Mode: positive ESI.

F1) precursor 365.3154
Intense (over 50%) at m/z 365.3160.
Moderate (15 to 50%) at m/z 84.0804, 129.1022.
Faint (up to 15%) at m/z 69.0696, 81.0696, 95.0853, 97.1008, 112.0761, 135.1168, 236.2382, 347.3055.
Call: Peaks explained: 129.1022 C6H13N2O+, 84.0804 C5H10N+. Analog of FA 16:1 amide of lysine; mass difference -18.0106, -H2O. Ion formula C22H41N2O2+. Reads as water lost: an anhydro form, or an in-source dehydration ion of the same compound. The formula is firmer than the structure. RT = 15.6 min

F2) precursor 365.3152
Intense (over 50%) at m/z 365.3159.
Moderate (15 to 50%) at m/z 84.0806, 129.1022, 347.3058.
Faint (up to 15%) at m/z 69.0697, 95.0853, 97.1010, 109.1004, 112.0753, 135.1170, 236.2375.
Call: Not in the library, but it fragments like FA 16:1 amide of lysine offset by -18.0106 = -H2O. Ion formula C22H41N2O2+. Reads as water lost: an anhydro form, or an in-source dehydration ion of the same compound. The scaffold is a hypothesis. RT = 15.6 min

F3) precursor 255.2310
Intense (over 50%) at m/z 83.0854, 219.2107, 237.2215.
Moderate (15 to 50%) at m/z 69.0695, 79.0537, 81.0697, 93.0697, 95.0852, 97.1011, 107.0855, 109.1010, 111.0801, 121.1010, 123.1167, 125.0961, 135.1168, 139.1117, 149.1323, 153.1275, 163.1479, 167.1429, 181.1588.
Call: Composition C16H31O2+; not identified further. (p = 1.00). RT = 15.6 min

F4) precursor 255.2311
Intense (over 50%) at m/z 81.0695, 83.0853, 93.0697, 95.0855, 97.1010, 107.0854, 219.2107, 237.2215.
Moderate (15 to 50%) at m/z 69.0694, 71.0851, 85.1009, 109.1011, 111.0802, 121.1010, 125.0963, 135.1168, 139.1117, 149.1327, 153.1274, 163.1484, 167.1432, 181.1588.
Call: Composition C16H31O2+; not identified further. (p = 1.00). RT = 15.6 min

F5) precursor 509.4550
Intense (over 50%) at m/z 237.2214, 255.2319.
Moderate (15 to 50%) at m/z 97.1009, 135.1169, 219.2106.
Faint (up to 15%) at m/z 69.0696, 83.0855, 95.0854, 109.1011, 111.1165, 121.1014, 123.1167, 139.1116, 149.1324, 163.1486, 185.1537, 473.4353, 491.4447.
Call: Fragments: 255.2319 C16H31O2+, 237.2214 C16H29O+, 219.2106 C16H27+. Composition C32H61O4+; not identified further. (p = 0.99). RT = 15.8 min

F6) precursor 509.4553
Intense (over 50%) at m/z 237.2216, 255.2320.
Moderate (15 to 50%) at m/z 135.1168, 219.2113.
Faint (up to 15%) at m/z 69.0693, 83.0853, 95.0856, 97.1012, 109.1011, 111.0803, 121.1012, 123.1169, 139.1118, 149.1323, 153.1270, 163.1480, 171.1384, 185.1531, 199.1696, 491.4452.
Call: Composition C32H61O4+; not identified further. (p = 0.99). RT = 15.8 min

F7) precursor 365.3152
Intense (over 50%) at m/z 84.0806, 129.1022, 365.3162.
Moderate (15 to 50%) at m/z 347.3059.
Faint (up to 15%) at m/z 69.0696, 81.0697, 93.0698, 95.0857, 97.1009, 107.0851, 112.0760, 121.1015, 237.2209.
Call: Main product ions: 129.1022 C6H13N2O+, 84.0806 C5H10N+. Level 3: related to FA 16:1 amide of lysine, with -H2O (-18.0106 Da). That gives C22H41N2O2+. Likely change: water lost: an anhydro form, or an in-source dehydration ion of the same compound. The formula is firmer than the structure. RT = 15.8 min

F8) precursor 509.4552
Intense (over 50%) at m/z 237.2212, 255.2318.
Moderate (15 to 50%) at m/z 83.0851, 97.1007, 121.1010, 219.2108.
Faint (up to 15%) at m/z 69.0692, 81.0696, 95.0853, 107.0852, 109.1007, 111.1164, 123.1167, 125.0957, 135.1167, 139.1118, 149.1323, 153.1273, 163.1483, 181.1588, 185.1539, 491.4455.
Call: Composition C32H61O4+; not identified further. (p = 0.99). RT = 15.8 min

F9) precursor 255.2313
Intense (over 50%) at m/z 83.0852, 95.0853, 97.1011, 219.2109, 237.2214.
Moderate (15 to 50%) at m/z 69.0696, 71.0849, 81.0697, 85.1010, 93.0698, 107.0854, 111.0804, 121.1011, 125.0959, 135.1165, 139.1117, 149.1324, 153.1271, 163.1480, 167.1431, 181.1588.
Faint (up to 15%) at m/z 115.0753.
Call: Main product ions: 219.2109 C16H27+, 83.0852 C6H11+. Composition C16H31O2+; not identified further. (p = 1.00). RT = 15.9 min

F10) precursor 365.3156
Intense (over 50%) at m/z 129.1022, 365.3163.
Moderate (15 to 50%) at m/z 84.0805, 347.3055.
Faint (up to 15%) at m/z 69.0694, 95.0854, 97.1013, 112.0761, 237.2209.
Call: Fragments: 347.3055 C22H39N2O+, 129.1022 C6H13N2O+, 112.0761 C6H10NO+, 84.0805 C5H10N+. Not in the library, but it fragments like FA 16:1 amide of lysine offset by -18.0106 = -H2O. That gives C22H41N2O2+. Probably water lost: an anhydro form, or an in-source dehydration ion of the same compound; the site is not known. The formula is firmer than the structure. RT = 15.9 min

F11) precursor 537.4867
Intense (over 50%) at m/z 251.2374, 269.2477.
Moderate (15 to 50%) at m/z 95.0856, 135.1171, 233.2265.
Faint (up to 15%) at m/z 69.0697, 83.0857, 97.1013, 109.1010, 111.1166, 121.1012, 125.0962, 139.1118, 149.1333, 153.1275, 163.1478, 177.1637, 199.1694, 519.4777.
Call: Main product ions: 269.2477 C17H33O2+, 251.2374 C17H31O+, 233.2265 C17H29+, 135.1171 C10H15+, 121.1012 C9H13+, 95.0856 C7H11+. Composition C34H65O4+; not identified further. (p = 1.00). RT = 16.3 min

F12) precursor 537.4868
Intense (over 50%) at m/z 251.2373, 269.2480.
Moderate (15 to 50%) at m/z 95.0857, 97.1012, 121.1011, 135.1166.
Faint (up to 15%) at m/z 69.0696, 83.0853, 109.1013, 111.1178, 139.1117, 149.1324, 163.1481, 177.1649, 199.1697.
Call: Peaks explained: 269.2480 C17H33O2+, 251.2373 C17H31O+, 135.1166 C10H15+, 121.1011 C9H13+. Composition C34H65O4+; not identified further. Likely class: Fatty Acyls. (p = 1.00). RT = 16.6 min

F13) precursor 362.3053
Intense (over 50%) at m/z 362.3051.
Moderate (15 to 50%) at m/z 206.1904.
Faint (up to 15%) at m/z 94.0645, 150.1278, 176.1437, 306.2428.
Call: Composition C23H40NO2+; not identified further. (p = 0.99). RT = 16.6 min

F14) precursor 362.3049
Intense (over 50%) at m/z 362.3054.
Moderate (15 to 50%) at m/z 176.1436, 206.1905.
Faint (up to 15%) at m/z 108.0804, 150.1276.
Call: Composition C23H40NO2+; not identified further. (p = 0.99). RT = 16.7 min

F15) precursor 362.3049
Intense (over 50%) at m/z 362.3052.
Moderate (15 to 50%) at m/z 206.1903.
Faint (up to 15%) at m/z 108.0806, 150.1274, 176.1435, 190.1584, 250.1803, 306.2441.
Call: Composition C23H40NO2+; not identified further. (p = 0.99). RT = 16.7 min

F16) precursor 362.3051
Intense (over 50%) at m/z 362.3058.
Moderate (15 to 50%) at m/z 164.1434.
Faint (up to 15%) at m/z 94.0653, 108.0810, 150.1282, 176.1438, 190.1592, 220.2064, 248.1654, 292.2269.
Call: Composition C23H40NO2+; not identified further. (p = 0.99). RT = 16.9 min

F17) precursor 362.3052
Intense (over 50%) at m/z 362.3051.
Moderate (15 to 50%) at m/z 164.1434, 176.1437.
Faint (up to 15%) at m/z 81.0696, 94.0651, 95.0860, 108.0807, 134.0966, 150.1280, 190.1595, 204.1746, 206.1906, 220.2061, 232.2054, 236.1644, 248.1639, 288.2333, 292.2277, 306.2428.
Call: Composition C23H40NO2+; not identified further. (p = 0.99). RT = 16.9 min

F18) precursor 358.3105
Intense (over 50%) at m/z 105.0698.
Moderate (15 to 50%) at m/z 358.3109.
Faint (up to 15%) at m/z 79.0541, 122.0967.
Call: C24H40NO+; most likely C24H39NO as [M+H]+. No structure assigned. (p = 0.96). RT = 17.0 min

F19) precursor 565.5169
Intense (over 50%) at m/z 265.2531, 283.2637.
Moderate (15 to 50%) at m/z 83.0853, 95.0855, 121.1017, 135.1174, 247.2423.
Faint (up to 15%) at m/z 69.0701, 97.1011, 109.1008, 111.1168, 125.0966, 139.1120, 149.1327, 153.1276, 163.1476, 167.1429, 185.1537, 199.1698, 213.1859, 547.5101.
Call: Assigned ions: 283.2637 C18H35O2+, 265.2531 C18H33O+, 247.2423 C18H31+, 135.1174 C10H15+, 95.0855 C7H11+, 83.0853 C6H11+. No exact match. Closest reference: DG 36:2 ([M+H]+ 621.5453), shifted by -56.0262 (-C3H4O). Ion C36H69O4+, neutral C36H68O4. The scaffold is a hypothesis. RT = 17.0 min

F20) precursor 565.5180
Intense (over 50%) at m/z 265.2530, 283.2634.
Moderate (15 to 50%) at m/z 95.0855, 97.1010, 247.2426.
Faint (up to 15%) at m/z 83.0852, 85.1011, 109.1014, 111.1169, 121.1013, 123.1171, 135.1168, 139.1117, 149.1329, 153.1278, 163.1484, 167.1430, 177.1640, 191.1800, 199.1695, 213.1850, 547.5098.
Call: Main product ions: 283.2634 C18H35O2+, 265.2530 C18H33O+, 247.2426 C18H31+. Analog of DG 36:2; mass difference -56.0262, -C3H4O. That gives C36H68O4 ([M+H]+). The link is tentative. RT = 17.1 min

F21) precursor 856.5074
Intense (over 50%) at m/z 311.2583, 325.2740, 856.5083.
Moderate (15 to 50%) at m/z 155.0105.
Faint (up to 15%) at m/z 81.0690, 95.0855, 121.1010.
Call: No confident match or formula. RT = 17.3 min

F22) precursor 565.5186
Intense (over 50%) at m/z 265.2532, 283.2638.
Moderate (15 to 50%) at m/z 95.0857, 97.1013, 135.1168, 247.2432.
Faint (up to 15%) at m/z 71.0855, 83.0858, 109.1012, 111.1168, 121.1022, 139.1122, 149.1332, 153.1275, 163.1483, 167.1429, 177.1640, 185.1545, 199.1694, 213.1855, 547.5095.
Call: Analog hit: DG 36:2 | [M+H]+ | delta -56.0262 | -C3H4O. Formula C36H68O4, [M+H]+. The scaffold is a hypothesis. RT = 17.3 min

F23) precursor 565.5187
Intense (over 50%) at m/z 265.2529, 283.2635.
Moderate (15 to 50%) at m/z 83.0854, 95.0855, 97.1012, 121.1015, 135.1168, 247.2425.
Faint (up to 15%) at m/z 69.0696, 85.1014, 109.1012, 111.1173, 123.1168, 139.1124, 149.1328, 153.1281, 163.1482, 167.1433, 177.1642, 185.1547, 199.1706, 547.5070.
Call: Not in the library, but it fragments like DG 36:2 offset by -56.0262 = -C3H4O. Likely C36H68O4, observed as [M+H]+. The formula is firmer than the structure. RT = 17.3 min

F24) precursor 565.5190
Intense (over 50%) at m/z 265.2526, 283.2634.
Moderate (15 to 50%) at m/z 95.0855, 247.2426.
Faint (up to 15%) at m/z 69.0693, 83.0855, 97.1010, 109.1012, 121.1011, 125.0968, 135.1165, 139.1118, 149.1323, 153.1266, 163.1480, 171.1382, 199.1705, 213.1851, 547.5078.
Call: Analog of DG 36:2; mass difference -56.0262, -C3H4O. Likely C36H68O4, observed as [M+H]+. Treat the relationship as a lead only. RT = 17.3 min

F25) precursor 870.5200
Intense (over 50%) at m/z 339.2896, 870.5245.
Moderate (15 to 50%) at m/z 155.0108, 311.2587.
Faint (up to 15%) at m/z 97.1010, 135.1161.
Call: Not annotated. RT = 17.7 min

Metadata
Sample origin: Vibrio
Acquired on: impact II
Medium: agar
Extract: Lyophilized
Strain: MCA32
Title: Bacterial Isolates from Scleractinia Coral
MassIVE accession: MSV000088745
